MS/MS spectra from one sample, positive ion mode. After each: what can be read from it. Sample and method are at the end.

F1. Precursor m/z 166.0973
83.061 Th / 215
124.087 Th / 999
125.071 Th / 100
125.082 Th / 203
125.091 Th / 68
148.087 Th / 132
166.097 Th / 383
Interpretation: Ion formula C8H12N3O+; adduct and structure open. Estimated probability 0.99. It comes off at 7.5 min.
Peak formulas, by exact mass: m/z 166.097 C8H12N3O+ precursor | m/z 148.087 C8H10N3+ | m/z 125.071 C6H9N2O+ | m/z 124.087 C6H10N3+ | m/z 83.061 C4H7N2+

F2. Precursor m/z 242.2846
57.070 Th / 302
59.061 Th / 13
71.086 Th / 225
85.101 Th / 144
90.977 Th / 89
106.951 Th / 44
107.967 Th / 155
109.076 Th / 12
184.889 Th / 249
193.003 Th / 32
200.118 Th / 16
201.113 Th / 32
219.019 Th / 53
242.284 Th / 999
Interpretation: Ion formula C16H36N+; adduct and structure open. Class: Organonitrogen compounds. Estimated probability 1.00. It comes off at 7.7 min.
Peak formulas, by exact mass: m/z 242.284 C16H36N+ precursor | m/z 85.101 C6H13+ | m/z 71.086 C5H11+ | m/z 57.070 C4H9+

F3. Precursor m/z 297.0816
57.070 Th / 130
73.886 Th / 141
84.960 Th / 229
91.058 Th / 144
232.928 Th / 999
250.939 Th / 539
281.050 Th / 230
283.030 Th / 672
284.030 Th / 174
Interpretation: Not annotated. It comes off at 8.4 min.

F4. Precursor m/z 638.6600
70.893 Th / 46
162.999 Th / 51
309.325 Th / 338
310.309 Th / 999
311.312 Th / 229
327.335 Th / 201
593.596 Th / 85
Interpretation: Unknown. It comes off at 7.5 min.

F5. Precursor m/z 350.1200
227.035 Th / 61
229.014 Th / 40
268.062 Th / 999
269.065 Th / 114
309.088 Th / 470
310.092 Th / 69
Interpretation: Not annotated. It comes off at 7.7 min.

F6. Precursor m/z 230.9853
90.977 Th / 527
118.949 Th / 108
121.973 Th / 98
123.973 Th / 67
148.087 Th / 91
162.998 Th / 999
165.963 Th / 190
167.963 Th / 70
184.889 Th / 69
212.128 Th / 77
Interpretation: No confident match or formula. It comes off at 7.7 min.

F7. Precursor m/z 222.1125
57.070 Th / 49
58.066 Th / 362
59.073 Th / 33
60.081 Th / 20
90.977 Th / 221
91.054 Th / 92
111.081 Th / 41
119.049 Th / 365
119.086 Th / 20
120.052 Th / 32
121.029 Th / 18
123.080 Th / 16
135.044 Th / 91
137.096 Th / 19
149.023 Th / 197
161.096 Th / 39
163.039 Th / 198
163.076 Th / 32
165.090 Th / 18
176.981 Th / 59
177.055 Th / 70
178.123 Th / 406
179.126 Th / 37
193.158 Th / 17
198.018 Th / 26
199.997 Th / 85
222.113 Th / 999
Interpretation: Ion formula C12H16NO3+; adduct and structure open. Estimated probability 1.00. It comes off at 8.8 min.
Structure candidates for C12H16NO3 [M]+, most likely first: C[N+](C)(C)CC(=O)c1ccc(C(=O)O)cc1 (in silico), p=0.09 | C[N+](C)(C)C(C(=O)O)C(=O)c1ccccc1 (in silico), p=0.07 | none of these, p=0.84
Peak formulas, by exact mass: m/z 222.113 C12H16NO3+ precursor | m/z 178.123 C11H16NO+ | m/z 177.055 C10H9O3+ | m/z 165.090 C10H13O2+ | m/z 163.076 C10H11O2+ | m/z 163.039 C9H7O3+ | m/z 161.096 C11H13O+ | m/z 149.023 C8H5O3+ | m/z 137.096 C9H13O+ | m/z 135.044 C8H7O2+ | m/z 123.080 C8H11O+ | m/z 121.029 C7H5O2+ | m/z 119.086 C9H11+ | m/z 119.049 C8H7O+ | m/z 111.081 C7H11O+ | m/z 91.054 C7H7+ | m/z 60.081 C3H10N+ | m/z 58.066 C3H8N+ | m/z 57.070 C4H9+

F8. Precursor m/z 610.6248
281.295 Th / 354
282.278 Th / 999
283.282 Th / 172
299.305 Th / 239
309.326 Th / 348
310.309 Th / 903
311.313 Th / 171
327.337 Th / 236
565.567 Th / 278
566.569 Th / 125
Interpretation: Ion formula C38H80N3O2+; adduct and structure open. Another ion of the same compound would help confirm this. Estimated probability 0.95. It comes off at 7.5 min.
Peak formulas, by exact mass: m/z 565.567 C36H73N2O2+ | m/z 327.337 C20H43N2O+ | m/z 310.309 C20H40NO+ | m/z 309.326 C20H41N2+ | m/z 299.305 C18H39N2O+ | m/z 282.278 C18H36NO+ | m/z 281.295 C18H37N2+

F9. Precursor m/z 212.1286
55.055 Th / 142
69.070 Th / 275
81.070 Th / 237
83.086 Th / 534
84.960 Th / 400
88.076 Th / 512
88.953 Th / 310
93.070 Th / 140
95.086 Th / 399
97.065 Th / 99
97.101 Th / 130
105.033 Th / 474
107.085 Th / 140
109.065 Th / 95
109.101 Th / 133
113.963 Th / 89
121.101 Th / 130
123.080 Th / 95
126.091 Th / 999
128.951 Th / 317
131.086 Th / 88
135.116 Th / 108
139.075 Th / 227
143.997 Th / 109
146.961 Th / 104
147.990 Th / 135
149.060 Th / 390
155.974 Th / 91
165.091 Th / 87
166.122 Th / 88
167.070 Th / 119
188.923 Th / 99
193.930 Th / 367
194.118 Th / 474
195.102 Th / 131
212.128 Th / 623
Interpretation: Ion formula C11H18NO3+; adduct and structure open. Estimated probability 1.00. It comes off at 8.0 min.
Peak formulas, by exact mass: m/z 212.128 C11H18NO3+ precursor | m/z 195.102 C11H15O3+ | m/z 194.118 C11H16NO2+ | m/z 167.070 C9H11O3+ | m/z 166.122 C10H16NO+ | m/z 165.091 C10H13O2+ | m/z 149.060 C9H9O2+ | m/z 139.075 C8H11O2+ | m/z 135.116 C10H15+ | m/z 131.086 C10H11+ | m/z 123.080 C8H11O+ | m/z 109.101 C8H13+ | m/z 109.065 C7H9O+ | m/z 107.085 C8H11+ | m/z 105.033 C7H5O+ | m/z 97.101 C7H13+ | m/z 97.065 C6H9O+ | m/z 95.086 C7H11+ | m/z 93.070 C7H9+ | m/z 83.086 C6H11+ | m/z 81.070 C6H9+ | m/z 69.070 C5H9+ | m/z 55.055 C4H7+

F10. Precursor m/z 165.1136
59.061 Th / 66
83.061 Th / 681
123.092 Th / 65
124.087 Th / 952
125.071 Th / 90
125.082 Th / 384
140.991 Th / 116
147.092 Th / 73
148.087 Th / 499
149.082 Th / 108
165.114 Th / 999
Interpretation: Ion formula C8H13N4+; adduct and structure open. Estimated probability 1.00. It comes off at 7.7 min.
Peak formulas, by exact mass: m/z 165.114 C8H13N4+ precursor | m/z 149.082 C7H9N4+ | m/z 148.087 C8H10N3+ | m/z 125.082 C5H9N4+ | m/z 124.087 C6H10N3+ | m/z 123.092 C7H11N2+ | m/z 83.061 C4H7N2+ | m/z 59.061 C2H7N2+

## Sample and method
Sample origin: Rattus norvegicus
Acquired on: Q Exactive
This injection: material: feces
Dataset: ONR RatStudy
Accession: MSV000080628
